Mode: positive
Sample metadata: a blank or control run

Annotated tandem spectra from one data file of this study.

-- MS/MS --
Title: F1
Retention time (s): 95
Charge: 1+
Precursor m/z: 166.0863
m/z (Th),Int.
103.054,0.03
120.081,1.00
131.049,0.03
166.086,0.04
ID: C9H11NO2, seen as [M+H]+; assigned to Phenylalanine, NC(Cc1ccccc1)C(=O)O. (p = 0.94).
Structure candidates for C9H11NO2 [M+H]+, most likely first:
- Phenylalanine, NC(Cc1ccccc1)C(=O)O, p=94%
- none of these, p=6%
Annotated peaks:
- 120.081 C8H10N+ phenylalanine immonium
- 166.086 C9H12NO2+ (precursor)

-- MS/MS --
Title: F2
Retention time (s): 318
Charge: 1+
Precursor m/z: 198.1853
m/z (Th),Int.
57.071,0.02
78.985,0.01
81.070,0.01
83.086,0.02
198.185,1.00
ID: The ion is C12H24NO+. (p = 0.99).
Annotated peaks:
- 57.071 C4H9+
- 81.070 C6H9+
- 83.086 C6H11+
- 198.185 C12H24NO+ (precursor)

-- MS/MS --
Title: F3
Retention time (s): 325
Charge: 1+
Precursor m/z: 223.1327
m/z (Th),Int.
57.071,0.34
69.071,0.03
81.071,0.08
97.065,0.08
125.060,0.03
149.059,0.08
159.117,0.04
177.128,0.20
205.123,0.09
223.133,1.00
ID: C13H19O3+; most likely C13H18O3 as [M+H]+. No structure assigned. (p = 0.90).
Annotated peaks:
- 57.071 C4H9+
- 69.071 C5H9+
- 81.071 C6H9+
- 97.065 C6H9O+
- 125.060 C7H9O2+ (C6H10O lost)
- 149.059 C9H9O2+ (C4H10O lost)
- 159.117 C12H15+ (CH2O2 + H2O lost)
- 177.128 C12H17O+ (CH2O2 lost)
- 205.123 C13H17O2+ (H2O lost)
- 223.133 C13H19O3+ (precursor)

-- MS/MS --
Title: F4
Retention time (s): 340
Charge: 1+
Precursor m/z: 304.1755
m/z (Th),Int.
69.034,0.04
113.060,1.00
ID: The ion is C14H26NO6+. (p = 0.99).
Annotated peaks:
- 69.034 C4H5O+
- 113.060 C6H9O2+

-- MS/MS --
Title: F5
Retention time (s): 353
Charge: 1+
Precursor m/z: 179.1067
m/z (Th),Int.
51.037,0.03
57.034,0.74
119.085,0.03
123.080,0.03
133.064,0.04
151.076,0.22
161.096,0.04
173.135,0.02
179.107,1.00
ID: C11H15O2+; most likely C11H14O2 as [M+H]+. No structure assigned. (p = 0.95).
Structure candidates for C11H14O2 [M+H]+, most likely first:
- 1-(4-ethoxyphenyl)propan-1-one, CCOc1ccc(C(=O)CC)cc1, p=19%
- 5-phenylvaleric acid, O=C(O)CCCCc1ccccc1, p=5%
- none of these, p=76%
Annotated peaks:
- 57.034 C3H5O+
- 133.064 C9H9O+ (C2H6O lost)
- 151.076 C9H11O2+ (C2H4 lost)
- 161.096 C11H13O+ (H2O lost)
- 179.107 C11H15O2+ (precursor)
